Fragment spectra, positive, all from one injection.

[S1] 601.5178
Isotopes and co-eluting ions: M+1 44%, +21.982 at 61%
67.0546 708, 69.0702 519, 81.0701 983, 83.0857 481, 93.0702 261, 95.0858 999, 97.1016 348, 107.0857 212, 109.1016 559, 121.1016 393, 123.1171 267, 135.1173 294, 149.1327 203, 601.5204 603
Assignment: Ion C39H69O4+, likely [M+H-H2O]+ of C39H70O5; structure open. (p = 0.90). Retention time: 1213 s. Collision energy 27.5.
Peaks:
- 601.5204 = C39H69O4+ (precursor)
- 149.1327 = C11H17+
- 135.1173 = C10H15+
- 123.1171 = C9H15+
- 121.1016 = C9H13+
- 109.1016 = C8H13+
- 107.0857 = C8H11+
- 97.1016 = C7H13+
- 95.0858 = C7H11+
- 93.0702 = C7H9+
- 83.0857 = C6H11+
- 81.0701 = C6H9+
- 69.0702 = C5H9+
- 67.0546 = C5H7+

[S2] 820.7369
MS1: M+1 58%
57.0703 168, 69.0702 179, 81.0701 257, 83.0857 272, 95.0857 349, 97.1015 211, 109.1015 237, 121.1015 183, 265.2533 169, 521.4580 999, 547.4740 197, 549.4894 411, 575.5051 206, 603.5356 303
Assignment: triacylglycerol; TG 48:2; C51H94O6; [M+NH4]+. Only the total of carbons and double bonds is known. Retention time: 1213 s. Collision energy 27.5.
Peaks:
- 603.5356 = C39H71O4+
- 575.5051 = C37H67O4+
- 549.4894 = C35H65O4+
- 547.4740 = C35H63O4+
- 521.4580 = C33H61O4+
- 265.2533 = C18H33O+
- 121.1015 = C9H13+
- 109.1015 = C8H13+
- 97.1015 = C7H13+
- 95.0857 = C7H11+
- 83.0857 = C6H11+
- 81.0701 = C6H9+
- 69.0702 = C5H9+
- 57.0703 = C4H9+

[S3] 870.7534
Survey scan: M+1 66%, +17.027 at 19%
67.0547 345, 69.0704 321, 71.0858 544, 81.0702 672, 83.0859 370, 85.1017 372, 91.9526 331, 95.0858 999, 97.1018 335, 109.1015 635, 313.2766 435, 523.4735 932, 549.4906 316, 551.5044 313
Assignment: Lipid: TG 52:5 (C55H96O6, [M+NH4]+). Retention time: 1219 s. Collision energy 27.5.
Peaks:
- 551.5044 = C35H67O4+
- 549.4906 = C35H65O4+
- 523.4735 = C33H63O4+
- 313.2766 = C19H37O3+
- 109.1015 = C8H13+
- 97.1018 = C7H13+
- 95.0858 = C7H11+
- 85.1017 = C6H13+
- 83.0859 = C6H11+
- 81.0702 = C6H9+
- 71.0858 = C5H11+
- 69.0704 = C5H9+
- 67.0547 = C5H7+

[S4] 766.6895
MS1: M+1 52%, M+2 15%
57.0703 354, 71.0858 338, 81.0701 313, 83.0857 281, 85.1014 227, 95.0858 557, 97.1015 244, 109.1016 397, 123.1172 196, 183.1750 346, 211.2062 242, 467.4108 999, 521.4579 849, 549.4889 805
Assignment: triacylglycerol; TG 44:1; C47H88O6; [M+NH4]+. Retention time: 1172 s. Collision energy 27.5.
Peaks:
- 549.4889 = C35H65O4+
- 521.4579 = C33H61O4+
- 467.4108 = C29H55O4+
- 211.2062 = C14H27O+
- 183.1750 = C12H23O+
- 123.1172 = C9H15+
- 109.1016 = C8H13+
- 97.1015 = C7H13+
- 95.0858 = C7H11+
- 85.1014 = C6H13+
- 83.0857 = C6H11+
- 81.0701 = C6H9+
- 71.0858 = C5H11+
- 57.0703 = C4H9+

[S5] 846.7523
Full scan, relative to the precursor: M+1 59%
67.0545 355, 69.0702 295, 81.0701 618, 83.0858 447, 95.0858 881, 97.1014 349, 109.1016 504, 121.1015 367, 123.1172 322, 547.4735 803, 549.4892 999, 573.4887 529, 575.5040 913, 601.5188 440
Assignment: triacylglycerol; TG 50:3; C53H96O6; [M+NH4]+. Retention time: 1215 s. Collision energy 27.5.
Peaks:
- 601.5188 = C39H69O4+
- 575.5040 = C37H67O4+
- 573.4887 = C37H65O4+
- 549.4892 = C35H65O4+
- 547.4735 = C35H63O4+
- 123.1172 = C9H15+
- 121.1015 = C9H13+
- 109.1016 = C8H13+
- 97.1014 = C7H13+
- 95.0858 = C7H11+
- 83.0858 = C6H11+
- 81.0701 = C6H9+
- 69.0702 = C5H9+
- 67.0545 = C5H7+

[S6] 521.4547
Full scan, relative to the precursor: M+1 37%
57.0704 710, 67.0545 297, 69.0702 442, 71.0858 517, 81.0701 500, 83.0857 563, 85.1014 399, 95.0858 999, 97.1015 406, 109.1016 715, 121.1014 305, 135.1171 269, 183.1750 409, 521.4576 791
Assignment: Ion C33H61O4+, likely [M+H-H2O]+ of C33H62O5; structure open. (p = 0.97). Retention time: 1169 s. Collision energy 27.5.
Peaks:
- 521.4576 = C33H61O4+ (precursor)
- 183.1750 = C12H23O+
- 135.1171 = C10H15+
- 121.1014 = C9H13+
- 109.1016 = C8H13+
- 97.1015 = C7H13+
- 95.0858 = C7H11+
- 85.1014 = C6H13+
- 83.0857 = C6H11+
- 81.0701 = C6H9+
- 71.0858 = C5H11+
- 69.0702 = C5H9+
- 67.0545 = C5H7+
- 57.0704 = C4H9+

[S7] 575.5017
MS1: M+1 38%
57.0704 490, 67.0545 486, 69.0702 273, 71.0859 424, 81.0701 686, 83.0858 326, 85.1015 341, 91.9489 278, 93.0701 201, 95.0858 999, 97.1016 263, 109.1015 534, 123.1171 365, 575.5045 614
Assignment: The ion is C37H67O4+. (p = 0.99). Retention time: 1182 s. Collision energy 27.5.
Peaks:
- 575.5045 = C37H67O4+ (precursor)
- 123.1171 = C9H15+
- 109.1015 = C8H13+
- 97.1016 = C7H13+
- 95.0858 = C7H11+
- 93.0701 = C7H9+
- 85.1015 = C6H13+
- 83.0858 = C6H11+
- 81.0701 = C6H9+
- 71.0859 = C5H11+
- 69.0702 = C5H9+
- 67.0545 = C5H7+
- 57.0704 = C4H9+

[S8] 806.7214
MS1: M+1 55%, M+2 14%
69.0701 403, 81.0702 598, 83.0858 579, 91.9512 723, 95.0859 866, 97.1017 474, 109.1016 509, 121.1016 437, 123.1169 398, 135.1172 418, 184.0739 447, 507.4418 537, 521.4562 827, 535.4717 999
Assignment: Level 3: TG 47:2 | C50H92O6 | [M+NH4]+. Only the total of carbons and double bonds is known. Retention time: 1196 s. Collision energy 27.5.
Peaks:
- 535.4717 = C34H63O4+
- 521.4562 = C33H61O4+
- 507.4418 = C32H59O4+
- 135.1172 = C10H15+
- 123.1169 = C9H15+
- 121.1016 = C9H13+
- 109.1016 = C8H13+
- 97.1017 = C7H13+
- 95.0859 = C7H11+
- 83.0858 = C6H11+
- 81.0702 = C6H9+
- 69.0701 = C5H9+

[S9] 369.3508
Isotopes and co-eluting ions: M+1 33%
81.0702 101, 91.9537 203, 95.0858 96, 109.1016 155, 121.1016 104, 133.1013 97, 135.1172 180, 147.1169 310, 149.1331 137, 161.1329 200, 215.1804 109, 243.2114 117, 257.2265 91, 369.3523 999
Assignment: The ion is C27H45+. Likely class: Steroids and steroid derivatives. (p = 1.00). Retention time: 1170 s. Collision energy 27.5.
Peaks:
- 369.3523 = C27H45+ (precursor)
- 257.2265 = C19H29+ (C8H16 lost)
- 243.2114 = C18H27+ (C9H18 lost)
- 215.1804 = C16H23+ (C11H22 lost)
- 161.1329 = C12H17+
- 149.1331 = C11H17+
- 147.1169 = C11H15+
- 135.1172 = C10H15+
- 133.1013 = C10H13+
- 121.1016 = C9H13+
- 109.1016 = C8H13+
- 95.0858 = C7H11+
- 81.0702 = C6H9+
Possible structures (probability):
- Cholesterol, CC(C)CCCC(C)C1CCC2C3CC=C4CC(O)CCC4(C)C3CCC12C as [M+H-H2O]+, p=0.20
- CC(C)CCCC(C)C1CCC2C3CCC4CC(O)CC(O)C4(C)C3CCC12C as [M+H-2H2O]+, p=0.07
- 5-beta-cholestan-3-beta,6-beta-diol, CC(C)CCCC(C)C1CCC2C3CC(O)C4CC(O)CCC4(C)C3CCC12C as [M+H-2H2O]+, p=0.07
- 15alpha-Hydroxycholestane, CC(C)CCCC(C)C1CC(O)C2C3CCC4CC(O)CCC4(C)C3CCC12C as [M+H-2H2O]+, p=0.05
- 5beta-cholestane-3alpha,7alpha-diol, CC(C)CCCC(C)C1CCC2C3C(O)CC4CC(O)CCC4(C)C3CCC12C as [M+H-2H2O]+, p=0.05
- something else, p=0.56

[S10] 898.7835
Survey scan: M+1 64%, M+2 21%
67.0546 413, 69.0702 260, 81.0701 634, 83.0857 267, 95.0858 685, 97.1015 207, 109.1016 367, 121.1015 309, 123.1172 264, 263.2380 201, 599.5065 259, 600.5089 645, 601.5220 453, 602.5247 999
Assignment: Lipid: TG 54:5 (C57H100O6, [M+NH4]+). Only the total of carbons and double bonds is known. Retention time: 1224 s. Collision energy 27.5.
Peaks:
- 602.5247 = C39H70O4+•
- 601.5220 = C39H69O4+
- 600.5089 = C39H68O4+•
- 599.5065 = C39H67O4+
- 263.2380 = C18H31O+
- 123.1172 = C9H15+
- 121.1015 = C9H13+
- 109.1016 = C8H13+
- 97.1015 = C7H13+
- 95.0858 = C7H11+
- 83.0857 = C6H11+
- 81.0701 = C6H9+
- 69.0702 = C5H9+
- 67.0546 = C5H7+

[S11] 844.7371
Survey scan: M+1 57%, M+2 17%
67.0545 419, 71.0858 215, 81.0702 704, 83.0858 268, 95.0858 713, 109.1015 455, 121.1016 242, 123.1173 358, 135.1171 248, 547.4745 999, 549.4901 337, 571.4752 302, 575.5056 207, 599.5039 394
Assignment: [M+NH4]+ of TG 50:4, C53H94O6 (rule-based lipid annotation). Retention time: 1193 s. Collision energy 27.5.
Peaks:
- 599.5039 = C39H67O4+
- 575.5056 = C37H67O4+
- 571.4752 = C37H63O4+
- 549.4901 = C35H65O4+
- 547.4745 = C35H63O4+
- 135.1171 = C10H15+
- 123.1173 = C9H15+
- 121.1016 = C9H13+
- 109.1015 = C8H13+
- 95.0858 = C7H11+
- 83.0858 = C6H11+
- 81.0702 = C6H9+
- 71.0858 = C5H11+
- 67.0545 = C5H7+

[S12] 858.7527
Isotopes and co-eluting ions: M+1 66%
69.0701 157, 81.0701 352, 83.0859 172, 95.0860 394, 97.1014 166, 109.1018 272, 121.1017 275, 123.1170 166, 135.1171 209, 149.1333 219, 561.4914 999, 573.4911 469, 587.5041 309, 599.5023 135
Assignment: [M+NH4]+ of TG 51:4, C54H96O6 (rule-based lipid annotation). Retention time: 1198 s. Collision energy 27.5.
Peaks:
- 599.5023 = C39H67O4+
- 587.5041 = C38H67O4+
- 573.4911 = C37H65O4+
- 561.4914 = C36H65O4+
- 149.1333 = C11H17+
- 135.1171 = C10H15+
- 123.1170 = C9H15+
- 121.1017 = C9H13+
- 109.1018 = C8H13+
- 97.1014 = C7H13+
- 95.0860 = C7H11+
- 83.0859 = C6H11+
- 81.0701 = C6H9+
- 69.0701 = C5H9+

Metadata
MS platform: Thermo Q Exactive Orbitrap
Run type: pooled QC
Sample: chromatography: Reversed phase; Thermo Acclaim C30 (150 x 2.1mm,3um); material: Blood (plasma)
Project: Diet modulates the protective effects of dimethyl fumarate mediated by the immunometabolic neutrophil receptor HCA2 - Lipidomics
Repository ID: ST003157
